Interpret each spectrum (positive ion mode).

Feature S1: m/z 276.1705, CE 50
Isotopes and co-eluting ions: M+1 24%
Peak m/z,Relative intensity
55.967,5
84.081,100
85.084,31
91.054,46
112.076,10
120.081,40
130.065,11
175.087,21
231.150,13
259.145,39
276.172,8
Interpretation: Ion C15H22N3O2+, likely [M+H]+ of C15H21N3O2; structure open. RT 5.6 min.
Ranked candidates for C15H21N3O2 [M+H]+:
3-(4-aminobutyl)-6-benzylpiperazine-2,5-dione, NCCCCC1NC(=O)C(Cc2ccccc2)NC1=O 17%
CC(C)(N)CC1NC(=O)C(Cc2ccccc2)NC1=O (in silico) 5%
other 78%
Assigned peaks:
84.081 = C5H10N+
91.054 = C7H7+
112.076 = C6H10NO+
120.081 = C8H10N+
130.065 = C9H8N+
175.087 = C10H11N2O+
231.150 = C14H19N2O+ (loss of CH3NO)
259.145 = C15H19N2O2+ (loss of NH3)
276.172 = C15H22N3O2+ precursor

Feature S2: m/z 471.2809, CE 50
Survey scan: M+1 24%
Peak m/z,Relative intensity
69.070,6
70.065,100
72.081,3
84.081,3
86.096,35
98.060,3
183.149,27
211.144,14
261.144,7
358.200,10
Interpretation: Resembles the [M+H]+ spectrum of diprotin A (CCC(C)C(N)C(=O)N1CCCC1C(=O)NC(C(=O)O)C(C)CC, m/z 342.2387); the precursor differs by +C5H7NO3. So [M+H]+ of C22H38N4O7. The link is tentative. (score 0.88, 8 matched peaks). RT 5.6 min.
Assigned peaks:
69.070 = C5H9+
70.065 = C4H8N+
86.096 = C5H12N+
98.060 = C5H8NO+
183.149 = C10H19N2O+
211.144 = C11H19N2O2+
261.144 = C11H21N2O5+

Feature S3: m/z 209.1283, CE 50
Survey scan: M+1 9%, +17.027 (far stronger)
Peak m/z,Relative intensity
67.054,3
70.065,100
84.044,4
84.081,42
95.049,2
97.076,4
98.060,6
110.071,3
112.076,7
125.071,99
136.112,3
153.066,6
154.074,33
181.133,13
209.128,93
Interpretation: The ion is C11H17N2O2+. Likely class: Carboxylic acids and derivatives. RT 5.6 min.
Assigned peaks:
70.065 = C4H8N+
84.044 = C4H6NO+
84.081 = C5H10N+
98.060 = C5H8NO+
112.076 = C6H10NO+ (loss of C5H7NO)
125.071 = C6H9N2O+ (loss of C5H8O)
153.066 = C7H9N2O2+ (loss of C4H8)
154.074 = C7H10N2O2+•
181.133 = C10H17N2O+ (loss of CO)
209.128 = C11H17N2O2+ precursor

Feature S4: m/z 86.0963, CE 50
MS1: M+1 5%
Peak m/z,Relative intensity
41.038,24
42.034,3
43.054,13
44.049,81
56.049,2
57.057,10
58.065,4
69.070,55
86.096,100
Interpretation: The ion is C5H12N+. RT 5.6 min.
Assigned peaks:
41.038 = C3H5+ (loss of C2H7N)
43.054 = C3H7+ (loss of C2H5N)
44.049 = C2H6N+ (loss of C3H6)
58.065 = C3H8N+ (loss of C2H4)
69.070 = C5H9+ (loss of NH3)
86.096 = C5H12N+ precursor

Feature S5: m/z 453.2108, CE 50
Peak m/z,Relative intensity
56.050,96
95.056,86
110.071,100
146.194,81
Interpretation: Ion C19H34KN4O6+, likely [M+K]+ of C19H34N4O6; structure open. This ion alone may not settle the call. RT 5.6 min.
Assigned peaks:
56.050 = C3H6N+
110.071 = C5H8N3+

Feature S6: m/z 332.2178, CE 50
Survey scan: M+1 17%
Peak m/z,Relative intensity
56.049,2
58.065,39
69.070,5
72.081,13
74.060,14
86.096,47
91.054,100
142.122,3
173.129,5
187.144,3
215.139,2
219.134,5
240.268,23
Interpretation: Ion C15H30N3O5+, likely [M+H]+ of C15H29N3O5; structure open. RT 5.6 min.
Ranked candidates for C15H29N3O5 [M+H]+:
Ile-Thr-Val, CCC(C)C(N)C(=O)NC(C(=O)NC(C(=O)O)C(C)C)C(C)O 50%
Leu-Thr-Val, CC(C)CC(N)C(=O)NC(C(=O)NC(C(=O)O)C(C)C)C(C)O 8%
other 42%
Assigned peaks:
58.065 = C3H8N+
69.070 = C5H9+
72.081 = C4H10N+
74.060 = C3H8NO+
86.096 = C5H12N+
91.054 = C7H7+
173.129 = C8H17N2O2+
219.134 = C9H19N2O4+

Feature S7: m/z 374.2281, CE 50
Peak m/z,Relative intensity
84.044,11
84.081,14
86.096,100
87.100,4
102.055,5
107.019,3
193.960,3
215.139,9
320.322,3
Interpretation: Ion C17H32N3O6+, likely [M+H]+ of C17H31N3O6; structure open. RT 5.6 min.
Assigned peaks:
84.044 = C4H6NO+
84.081 = C5H10N+
86.096 = C5H12N+
102.055 = C4H8NO2+
215.139 = C10H19N2O3+

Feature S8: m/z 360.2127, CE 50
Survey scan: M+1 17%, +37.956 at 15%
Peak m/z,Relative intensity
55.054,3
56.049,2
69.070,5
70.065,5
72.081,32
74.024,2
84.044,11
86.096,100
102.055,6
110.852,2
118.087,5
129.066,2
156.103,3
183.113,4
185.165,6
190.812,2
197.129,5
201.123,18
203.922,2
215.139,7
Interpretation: Ion C16H30N3O6+, likely [M+H]+ of C16H29N3O6; structure open. RT 5.6 min.
Assigned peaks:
69.070 = C5H9+
70.065 = C4H8N+
72.081 = C4H10N+
84.044 = C4H6NO+
86.096 = C5H12N+
102.055 = C4H8NO2+
118.087 = C5H12NO2+
183.113 = C9H15N2O2+
185.165 = C10H21N2O+
201.123 = C9H17N2O3+
215.139 = C10H19N2O3+

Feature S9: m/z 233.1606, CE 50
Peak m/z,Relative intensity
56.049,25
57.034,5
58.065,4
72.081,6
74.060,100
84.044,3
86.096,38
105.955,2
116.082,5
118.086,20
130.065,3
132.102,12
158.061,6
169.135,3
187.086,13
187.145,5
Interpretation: The ion is C9H21N4O3+. RT 5.6 min.
Assigned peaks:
56.049 = C3H6N+
57.034 = C3H5O+
58.065 = C3H8N+
72.081 = C4H10N+
74.060 = C3H8NO+
86.096 = C5H12N+
116.082 = C4H10N3O+
118.086 = C5H12NO2+
132.102 = C6H14NO2+

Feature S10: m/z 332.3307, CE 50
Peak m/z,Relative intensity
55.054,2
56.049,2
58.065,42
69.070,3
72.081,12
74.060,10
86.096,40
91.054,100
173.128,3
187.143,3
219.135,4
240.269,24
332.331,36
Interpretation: Benzyl-dimethyl-tetradecylammonium, CCCCCCCCCCCCCC[N+](C)(C)Cc1ccccc1 or a close isomer (C23H42N, [M]+). RT 5.6 min.
Ranked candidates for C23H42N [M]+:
Benzyl-dimethyl-tetradecylammonium, CCCCCCCCCCCCCC[N+](C)(C)Cc1ccccc1 91%
other 9%
Assigned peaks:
58.065 = C3H8N+
72.081 = C4H10N+
86.096 = C5H12N+
91.054 = C7H7+
240.269 = C16H34N+ (loss of C7H8)
332.331 = C23H42N+ precursor

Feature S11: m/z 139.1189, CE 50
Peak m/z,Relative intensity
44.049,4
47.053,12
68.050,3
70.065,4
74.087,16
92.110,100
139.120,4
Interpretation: No confident match or formula. RT 5.6 min.

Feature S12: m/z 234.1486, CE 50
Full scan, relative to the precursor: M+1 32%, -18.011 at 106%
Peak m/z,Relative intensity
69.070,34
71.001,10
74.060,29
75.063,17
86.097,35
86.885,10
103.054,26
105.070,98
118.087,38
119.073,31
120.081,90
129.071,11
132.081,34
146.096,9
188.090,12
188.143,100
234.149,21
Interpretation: The ion is C14H20NO2+. RT 5.6 min.
Assigned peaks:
69.070 = C5H9+
74.060 = C3H8NO+
86.097 = C5H12N+
103.054 = C8H7+
105.070 = C8H9+
118.087 = C5H12NO2+
119.073 = C8H9N+•
120.081 = C8H10N+
129.071 = C10H9+
132.081 = C9H10N+
146.096 = C10H12N+ (loss of C4H8O2)
188.143 = C13H18N+ (loss of CH2O2)
234.149 = C14H20NO2+ precursor

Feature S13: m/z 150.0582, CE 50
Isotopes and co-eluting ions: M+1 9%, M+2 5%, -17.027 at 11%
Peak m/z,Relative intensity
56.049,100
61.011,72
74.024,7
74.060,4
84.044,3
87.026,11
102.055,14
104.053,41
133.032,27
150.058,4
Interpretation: Level 2: Methionine | C5H11NO2S | [M+H]+ | C(N)(CCSC)C(=O)O. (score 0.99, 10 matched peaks). RT 5.6 min.
Assigned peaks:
56.049 = C3H6N+ (loss of C2H6O2S)
61.011 = C2H5S+ (loss of C3H7NO2)
74.024 = C2H4NO2+ (loss of C3H8S)
74.060 = C3H8NO+ (loss of C2H4OS)
84.044 = C4H6NO+ (loss of CH6OS)
87.026 = C4H7S+ (loss of CH5NO2)
102.055 = C4H8NO2+ (loss of CH4S)
104.053 = C4H10NS+ (loss of CH2O2)
133.032 = C5H9O2S+ (loss of NH3)
150.058 = C5H12NO2S+ precursor

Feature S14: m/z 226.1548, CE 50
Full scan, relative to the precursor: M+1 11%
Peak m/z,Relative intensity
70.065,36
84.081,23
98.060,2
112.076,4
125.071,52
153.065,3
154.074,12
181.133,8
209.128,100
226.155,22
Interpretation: The ion is C11H20N3O2+. Likely class: Carboxylic acids and derivatives. RT 5.6 min.
Assigned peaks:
70.065 = C4H8N+
84.081 = C5H10N+
125.071 = C6H9N2O+
154.074 = C7H10N2O2+•
181.133 = C10H17N2O+ (loss of CH3NO)
209.128 = C11H17N2O2+ (loss of NH3)
226.155 = C11H20N3O2+ precursor

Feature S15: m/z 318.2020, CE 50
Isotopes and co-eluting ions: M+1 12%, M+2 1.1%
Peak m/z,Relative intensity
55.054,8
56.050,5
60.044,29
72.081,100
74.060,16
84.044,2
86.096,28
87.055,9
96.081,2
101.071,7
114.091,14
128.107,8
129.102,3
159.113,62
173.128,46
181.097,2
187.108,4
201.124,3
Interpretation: Ion C14H28N3O5+, likely [M+H]+ of C14H27N3O5; structure open. RT 5.6 min.
Ranked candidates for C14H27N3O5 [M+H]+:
Ser-Val-Leu, CC(C)CC(NC(=O)C(NC(=O)C(N)CO)C(C)C)C(=O)O 12%
Ser-Leu-Val, CC(C)CC(NC(=O)C(N)CO)C(=O)NC(C(=O)O)C(C)C 6%
Ser-Val-Ile, CCC(C)C(NC(=O)C(NC(=O)C(N)CO)C(C)C)C(=O)O 4%
other 78%
Assigned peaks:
55.054 = C4H7+
56.050 = C3H6N+
60.044 = C2H6NO+
72.081 = C4H10N+
74.060 = C3H8NO+
86.096 = C5H12N+
87.055 = C3H7N2O+
101.071 = C4H9N2O+
114.091 = C6H12NO+
128.107 = C7H14NO+
159.113 = C7H15N2O2+
173.128 = C8H17N2O2+
187.108 = C8H15N2O3+

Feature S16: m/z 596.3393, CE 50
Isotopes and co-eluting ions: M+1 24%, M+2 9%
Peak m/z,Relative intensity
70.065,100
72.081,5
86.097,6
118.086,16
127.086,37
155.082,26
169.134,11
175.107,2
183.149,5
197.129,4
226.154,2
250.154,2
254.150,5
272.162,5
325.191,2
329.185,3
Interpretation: Ion C27H46N7O8+, likely [M+H]+ of C27H45N7O8; structure open. RT 5.6 min.
Ranked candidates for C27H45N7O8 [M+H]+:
CC(C)CC(NC(=O)C1CCCN1C(=O)CN)C(=O)NCC(=O)N1CCCC1C(=O)NC(C(=O)NCC(=O)O)C(C)C (in silico) 10%
other 90%
Assigned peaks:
70.065 = C4H8N+
72.081 = C4H10N+
86.097 = C5H12N+
118.086 = C5H12NO2+
127.086 = C6H11N2O+
155.082 = C7H11N2O2+
169.134 = C9H17N2O+
183.149 = C10H19N2O+
197.129 = C10H17N2O2+
254.150 = C12H20N3O3+
272.162 = C13H18N7+

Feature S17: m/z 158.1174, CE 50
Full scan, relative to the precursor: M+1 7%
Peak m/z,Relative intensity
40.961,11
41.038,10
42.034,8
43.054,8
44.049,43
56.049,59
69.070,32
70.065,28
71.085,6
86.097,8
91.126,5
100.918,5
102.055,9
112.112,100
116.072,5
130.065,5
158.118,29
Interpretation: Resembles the [M+H]+ spectrum of Azepane-2-carboxylic acid (O=C(O)C1CCCCCN1, m/z 144.1019); the precursor differs by +CH2. So [M+H]+ of C8H15NO2. Likely change: one more CH2 (methylated form or homolog). The formula is firmer than the structure. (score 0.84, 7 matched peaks). RT 5.6 min.
Assigned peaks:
41.038 = C3H5+
42.034 = C2H4N+
44.049 = C2H6N+
56.049 = C3H6N+
69.070 = C5H9+ (loss of C3H7NO2)
70.065 = C4H8N+ (loss of C4H8O2)
112.112 = C7H14N+ (loss of CH2O2)
158.118 = C8H16NO2+ precursor

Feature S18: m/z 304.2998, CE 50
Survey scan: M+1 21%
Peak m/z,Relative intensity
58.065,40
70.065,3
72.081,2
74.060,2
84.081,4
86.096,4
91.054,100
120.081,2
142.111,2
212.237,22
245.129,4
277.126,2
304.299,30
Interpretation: The ion is C21H38N+. RT 5.6 min.
Assigned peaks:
58.065 = C3H8N+
86.096 = C5H12N+
91.054 = C7H7+
212.237 = C14H30N+ (loss of C7H8)
304.299 = C21H38N+ precursor

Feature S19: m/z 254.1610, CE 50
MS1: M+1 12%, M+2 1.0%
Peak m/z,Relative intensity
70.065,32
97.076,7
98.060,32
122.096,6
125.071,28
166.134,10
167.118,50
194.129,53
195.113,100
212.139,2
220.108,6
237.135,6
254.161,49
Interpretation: The ion is C11H20N5O2+. RT 5.6 min.
Assigned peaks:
70.065 = C4H8N+
97.076 = C5H9N2+
98.060 = C5H8NO+
122.096 = C8H12N+
125.071 = C6H9N2O+
166.134 = C9H16N3+ (loss of C2H4N2O2)
167.118 = C9H15N2O+ (loss of C2H5N3O)
194.129 = C10H16N3O+ (loss of CH4N2O)
195.113 = C10H15N2O2+ (loss of CH5N3)
237.135 = C11H17N4O2+ (loss of NH3)
254.161 = C11H20N5O2+ precursor

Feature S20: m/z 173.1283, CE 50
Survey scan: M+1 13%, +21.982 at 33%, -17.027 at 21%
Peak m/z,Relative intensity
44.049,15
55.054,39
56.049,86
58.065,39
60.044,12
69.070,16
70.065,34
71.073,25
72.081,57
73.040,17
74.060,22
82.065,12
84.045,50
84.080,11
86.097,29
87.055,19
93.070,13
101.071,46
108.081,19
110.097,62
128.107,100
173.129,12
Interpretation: The ion is C8H17N2O2+. RT 5.6 min.
Assigned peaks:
44.049 = C2H6N+
55.054 = C4H7+
56.049 = C3H6N+
58.065 = C3H8N+
60.044 = C2H6NO+
69.070 = C5H9+
70.065 = C4H8N+
72.081 = C4H10N+
73.040 = C2H5N2O+
74.060 = C3H8NO+ (loss of C5H9NO)
82.065 = C5H8N+ (loss of C3H9NO2)
84.045 = C4H6NO+ (loss of C4H11NO)
84.080 = C5H10N+ (loss of C3H7NO2)
86.097 = C5H12N+ (loss of C3H5NO2)
87.055 = C3H7N2O+ (loss of C5H10O)
93.070 = C7H9+ (loss of CH8N2O2)
101.071 = C4H9N2O+ (loss of C4H8O)
108.081 = C7H10N+ (loss of CH7NO2)
110.097 = C7H12N+ (loss of CH5NO2)
128.107 = C7H14NO+ (loss of CH3NO)
173.129 = C8H17N2O2+ precursor

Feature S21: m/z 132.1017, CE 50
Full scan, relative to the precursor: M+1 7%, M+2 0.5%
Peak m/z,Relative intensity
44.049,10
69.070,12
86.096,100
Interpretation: Formula C6H13NO2, ion [M+H]+. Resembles Leucine (C(=O)(O)C(N)CC(C)C) but not peak for peak; possibly an isomer. The spectrum does not separate it from Isoleucine (CCC(C)C(N)C(=O)O). RT 5.6 min.
Assigned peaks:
44.049 = C2H6N+ (loss of C4H8O2)
69.070 = C5H9+ (loss of CH5NO2)
86.096 = C5H12N+ (loss of CH2O2)

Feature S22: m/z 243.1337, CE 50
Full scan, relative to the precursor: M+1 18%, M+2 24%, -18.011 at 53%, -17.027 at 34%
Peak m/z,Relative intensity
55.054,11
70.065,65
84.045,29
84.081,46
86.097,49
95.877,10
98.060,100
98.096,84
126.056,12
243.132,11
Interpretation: The ion is C11H19N2O4+. May be an in-source fragment. RT 5.6 min.
Assigned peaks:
55.054 = C4H7+
70.065 = C4H8N+
84.045 = C4H6NO+
84.081 = C5H10N+
86.097 = C5H12N+
98.060 = C5H8NO+
98.096 = C6H12N+
243.132 = C11H19N2O4+ precursor

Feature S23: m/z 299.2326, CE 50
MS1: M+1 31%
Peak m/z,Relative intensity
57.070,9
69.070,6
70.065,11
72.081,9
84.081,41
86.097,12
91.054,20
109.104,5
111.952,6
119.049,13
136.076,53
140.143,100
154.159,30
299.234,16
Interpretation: Ion C16H31N2O3+, likely [M+H]+ of C16H30N2O3; structure open. RT 5.6 min.
Ranked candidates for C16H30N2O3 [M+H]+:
CC(C)CC(NC(=O)C(C(C)C)N1CCCCC1)C(=O)O 7%
CCC(C)C(NC(=O)C(C(C)C)N1CCCCC1)C(=O)O (in silico) 7%
other 86%
Assigned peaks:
57.070 = C4H9+
69.070 = C5H9+
70.065 = C4H8N+
72.081 = C4H10N+
84.081 = C5H10N+
86.097 = C5H12N+
91.054 = C7H7+
119.049 = C8H7O+
136.076 = C8H10NO+
140.143 = C9H18N+
154.159 = C10H20N+
299.234 = C16H31N2O3+ precursor

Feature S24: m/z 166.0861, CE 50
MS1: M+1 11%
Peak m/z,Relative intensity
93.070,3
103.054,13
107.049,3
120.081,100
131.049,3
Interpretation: [M+H]+, C9H11NO2, NC(Cc1ccccc1)C(=O)O, Phenylalanine [level 2]. RT 5.6 min.
Assigned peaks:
93.070 = C7H9+ (loss of C2H3NO2)
103.054 = C8H7+ (loss of CH5NO2)
107.049 = C7H7O+ (loss of C2H5NO)
120.081 = C8H10N+ (loss of CH2O2)
131.049 = C9H7O+ (loss of H2O + NH3)

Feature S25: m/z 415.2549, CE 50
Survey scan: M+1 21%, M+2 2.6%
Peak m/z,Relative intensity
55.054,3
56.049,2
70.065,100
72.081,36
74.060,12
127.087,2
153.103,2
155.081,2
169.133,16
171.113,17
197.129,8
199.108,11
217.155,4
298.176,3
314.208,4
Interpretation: Ion C19H35N4O6+, likely [M+H]+ of C19H34N4O6; structure open. Likely class: Polypeptides. RT 5.6 min.
Ranked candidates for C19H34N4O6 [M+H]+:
CC(C)C(NC(=O)C(NC(=O)C1CCCN1C(=O)C(N)C(C)O)C(C)C)C(=O)O (in silico) 21%
other 79%
Assigned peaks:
70.065 = C4H8N+
72.081 = C4H10N+
74.060 = C3H8NO+
169.133 = C9H17N2O+
171.113 = C8H15N2O2+
197.129 = C10H17N2O2+
199.108 = C9H15N2O3+
314.208 = C15H28N3O4+

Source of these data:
Sample origin: Escherichia coli
Acquired on: Thermo Orbitrap Exploris 240
Time: 2 h
Material: culture supernatant
Strain: clinical isolate
Dose: 4x MIC
Data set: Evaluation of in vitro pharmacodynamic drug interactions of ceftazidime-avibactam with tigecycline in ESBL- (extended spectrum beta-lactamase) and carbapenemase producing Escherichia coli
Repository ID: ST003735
